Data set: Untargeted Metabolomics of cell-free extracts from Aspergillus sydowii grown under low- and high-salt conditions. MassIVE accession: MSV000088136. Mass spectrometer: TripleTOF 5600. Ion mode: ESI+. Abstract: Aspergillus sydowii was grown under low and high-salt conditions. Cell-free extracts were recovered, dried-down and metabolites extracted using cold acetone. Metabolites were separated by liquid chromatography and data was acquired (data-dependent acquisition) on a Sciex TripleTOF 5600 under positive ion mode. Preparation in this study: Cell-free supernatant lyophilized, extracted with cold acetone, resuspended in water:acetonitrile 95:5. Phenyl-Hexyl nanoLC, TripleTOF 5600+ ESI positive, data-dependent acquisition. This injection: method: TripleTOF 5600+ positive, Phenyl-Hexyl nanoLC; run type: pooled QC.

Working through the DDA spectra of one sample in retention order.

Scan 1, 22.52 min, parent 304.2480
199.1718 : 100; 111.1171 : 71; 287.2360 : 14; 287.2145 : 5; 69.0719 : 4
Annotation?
Composition C16H34NO4+; not identified further.
Fragment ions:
- 111.1171 C8H15+
- 199.1718 C12H23O2+

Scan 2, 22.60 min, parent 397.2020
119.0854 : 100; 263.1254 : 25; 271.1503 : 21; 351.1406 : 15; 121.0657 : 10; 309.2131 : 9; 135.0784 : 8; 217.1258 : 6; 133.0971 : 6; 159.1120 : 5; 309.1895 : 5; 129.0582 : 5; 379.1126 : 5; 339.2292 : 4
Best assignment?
Composition C24H29O5+; not identified further. Another ion of the same compound would help confirm this.
Fragment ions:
- 119.0854 C9H11+
- 121.0657 C8H9O+
- 271.1503 C21H19+

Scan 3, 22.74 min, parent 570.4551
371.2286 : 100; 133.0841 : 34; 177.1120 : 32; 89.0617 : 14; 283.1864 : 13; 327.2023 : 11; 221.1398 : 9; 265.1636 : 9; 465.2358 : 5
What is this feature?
Likely formula C29H60O9 ([M+NH4]+, ion C29H64NO9+).
Possible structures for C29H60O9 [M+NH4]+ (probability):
- CCCCCCCCCCCC(C)OCCOCCOCCOCCOCCOCCOCCOCCO (0.23)
- CCCCCCCCCCCCCOCCOCCOCCOCCOCCOCCOCCOCCO (0.06)
- CCCCCCC(CCCCCC)OCCOCCOCCOCCOCCOCCOCCOCCO (in silico) (0.03)
- not listed (0.68)
Fragment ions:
- 89.0617 C4H9O2+
- 177.1120 C8H17O4+
- 221.1398 C10H21O5+
- 265.1636 C12H25O6+
- 327.2023 C14H31O8+
- 371.2286 C16H35O9+

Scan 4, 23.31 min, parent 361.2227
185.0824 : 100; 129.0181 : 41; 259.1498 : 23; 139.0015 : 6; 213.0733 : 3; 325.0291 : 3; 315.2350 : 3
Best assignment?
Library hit: Tributyl citrate; C18H32O7; [M+H]+; CCCCOC(=O)CC(O)(CC(=O)OCCCC)C(=O)OCCCC.
Fragment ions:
- 129.0181 C5H5O4+
- 185.0824 C9H13O4+

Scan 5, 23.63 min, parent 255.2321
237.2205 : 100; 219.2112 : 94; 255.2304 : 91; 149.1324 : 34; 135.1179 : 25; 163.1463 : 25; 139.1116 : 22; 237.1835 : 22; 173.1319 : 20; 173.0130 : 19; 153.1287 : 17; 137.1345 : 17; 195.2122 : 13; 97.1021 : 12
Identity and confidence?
Composition C16H31O2+; not identified further.
Fragment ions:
- 97.1021 C7H13+
- 135.1179 C10H15+
- 137.1345 C10H17+
- 139.1116 C9H15O+
- 153.1287 C10H17O+
- 195.2122 C14H27+ (loss of C2H4O2)
- 219.2112 C16H27+ (loss of 2 H2O)
- 237.2205 C16H29O+ (loss of H2O)
- 255.2304 C16H31O2+ precursor

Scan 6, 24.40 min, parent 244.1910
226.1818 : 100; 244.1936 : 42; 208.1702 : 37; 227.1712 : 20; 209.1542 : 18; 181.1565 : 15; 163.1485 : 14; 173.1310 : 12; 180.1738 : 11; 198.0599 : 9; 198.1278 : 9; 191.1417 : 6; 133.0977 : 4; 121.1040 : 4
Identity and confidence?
Likely formula C13H25NO3 ([M+H]+, ion C13H26NO3+).
Possible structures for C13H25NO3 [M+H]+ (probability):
- N-Undecanoylglycine, CCCCCCCCCCC(=O)NCC(=O)O (0.32)
- not listed (0.68)
Fragment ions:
- 163.1485 C12H19+ (loss of CH7NO3)
- 180.1738 C12H22N+ (loss of CH2O2 + H2O)
- 208.1702 C13H22NO+ (loss of 2 H2O)
- 209.1542 C13H21O2+ (loss of H2O + NH3)
- 226.1818 C13H24NO2+ (loss of H2O)
- 244.1936 C13H26NO3+ precursor

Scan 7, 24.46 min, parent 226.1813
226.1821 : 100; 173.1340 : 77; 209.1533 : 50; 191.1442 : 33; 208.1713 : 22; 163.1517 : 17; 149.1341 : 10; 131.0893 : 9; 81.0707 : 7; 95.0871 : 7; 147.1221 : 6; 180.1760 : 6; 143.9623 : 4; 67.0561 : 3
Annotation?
Composition C13H24NO2+; not identified further.
Fragment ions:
- 67.0561 C5H7+
- 81.0707 C6H9+
- 95.0871 C7H11+
- 149.1341 C11H17+ (loss of C2H7NO2)
- 173.1340 C13H17+ (loss of 2 H2O + NH3)
- 180.1760 C12H22N+ (loss of CH2O2)
- 191.1442 C13H19O+ (loss of H2O + NH3)
- 208.1713 C13H22NO+ (loss of H2O)
- 209.1533 C13H21O2+ (loss of NH3)
- 226.1821 C13H24NO2+ precursor

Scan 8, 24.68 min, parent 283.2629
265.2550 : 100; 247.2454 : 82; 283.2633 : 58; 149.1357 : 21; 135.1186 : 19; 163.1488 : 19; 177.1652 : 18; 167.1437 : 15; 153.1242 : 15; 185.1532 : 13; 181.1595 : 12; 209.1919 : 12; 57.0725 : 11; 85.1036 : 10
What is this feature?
Composition C18H35O2+; not identified further.
Fragment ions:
- 135.1186 C10H15+
- 167.1437 C11H19O+
- 181.1595 C12H21O+
- 185.1532 C11H21O2+ (loss of C7H14)
- 209.1919 C14H25O+ (loss of C4H10O)
- 247.2454 C18H31+ (loss of 2 H2O)
- 265.2550 C18H33O+ (loss of H2O)
- 283.2633 C18H35O2+ precursor

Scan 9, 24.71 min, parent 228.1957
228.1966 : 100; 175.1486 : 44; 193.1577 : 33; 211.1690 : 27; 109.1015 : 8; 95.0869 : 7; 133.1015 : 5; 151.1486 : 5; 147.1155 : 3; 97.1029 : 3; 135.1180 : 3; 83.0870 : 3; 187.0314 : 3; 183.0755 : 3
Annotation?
Composition C13H26NO2+; not identified further. Likely class: Fatty Acyls.
Fragment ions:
- 83.0870 C6H11+
- 95.0869 C7H11+
- 97.1029 C7H13+
- 109.1015 C8H13+
- 133.1015 C10H13+ (loss of C3H13NO2)
- 135.1180 C10H15+ (loss of C3H11NO2)
- 151.1486 C11H19+ (loss of C2H7NO2)
- 175.1486 C13H19+ (loss of 2 H2O + NH3)
- 193.1577 C13H21O+ (loss of H2O + NH3)
- 211.1690 C13H23O2+ (loss of NH3)
- 228.1966 C13H26NO2+ precursor

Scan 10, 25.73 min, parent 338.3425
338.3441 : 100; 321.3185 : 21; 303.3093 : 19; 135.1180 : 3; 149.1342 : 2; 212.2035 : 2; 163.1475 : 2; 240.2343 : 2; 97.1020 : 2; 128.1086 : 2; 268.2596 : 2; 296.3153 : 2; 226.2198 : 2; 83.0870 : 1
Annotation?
Composition C22H44NO+; not identified further.
Fragment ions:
- 83.0870 C6H11+
- 97.1020 C7H13+
- 128.1086 C7H14NO+
- 135.1180 C10H15+
- 149.1342 C11H17+
- 163.1475 C12H19+
- 212.2035 C13H26NO+
- 240.2343 C15H30NO+ (loss of C7H14)
- 321.3185 C22H41O+ (loss of NH3)
- 338.3441 C22H44NO+ precursor

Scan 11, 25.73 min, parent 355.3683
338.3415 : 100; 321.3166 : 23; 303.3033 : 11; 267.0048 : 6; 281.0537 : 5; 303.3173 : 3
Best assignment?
Composition C22H47N2O+; not identified further. Another ion of the same compound would help confirm this.
Fragment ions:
- 338.3415 C22H44NO+ (loss of NH3)

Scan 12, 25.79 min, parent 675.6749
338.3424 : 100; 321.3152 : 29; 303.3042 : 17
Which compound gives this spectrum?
Composition C44H87N2O2+; not identified further.
Fragment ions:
- 321.3152 C22H41O+
- 338.3424 C22H44NO+

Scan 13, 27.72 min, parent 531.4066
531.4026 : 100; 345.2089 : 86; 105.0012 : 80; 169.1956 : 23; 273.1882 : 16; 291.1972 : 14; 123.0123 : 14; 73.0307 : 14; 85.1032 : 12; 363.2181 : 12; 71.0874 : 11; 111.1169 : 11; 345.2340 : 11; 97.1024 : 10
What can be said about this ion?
Level 2: C30H58O5S | [M+H]+ | C(CCCC(O)CCCCC)CCOC(=O)CCSCCC(=O)OCCCCCCCCCCCC Chain isomers are possible.
Fragment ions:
- 97.1024 C7H13+
- 105.0012 C3H5O2S+
- 111.1169 C8H15+
- 123.0123 C3H7O3S+
- 169.1956 C12H25+
- 345.2089 C18H33O4S+
- 363.2181 C18H35O5S+

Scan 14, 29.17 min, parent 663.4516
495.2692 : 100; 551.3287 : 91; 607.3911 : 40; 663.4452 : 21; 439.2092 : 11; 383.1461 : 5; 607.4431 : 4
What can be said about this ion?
[M+H]+ of Tris(2,4-di-tert-butylphenyl)phosphate (C42H63O4P); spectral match. CC(C)(C)c1ccc(OP(=O)(Oc2ccc(C(C)(C)C)cc2C(C)(C)C)Oc2ccc(C(C)(C)C)cc2C(C)(C)C)c(C(C)(C)C)c1.
Fragment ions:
- 495.2692 C30H40O4P+
- 551.3287 C34H48O4P+
- 607.3911 C38H56O4P+ (loss of C4H8)
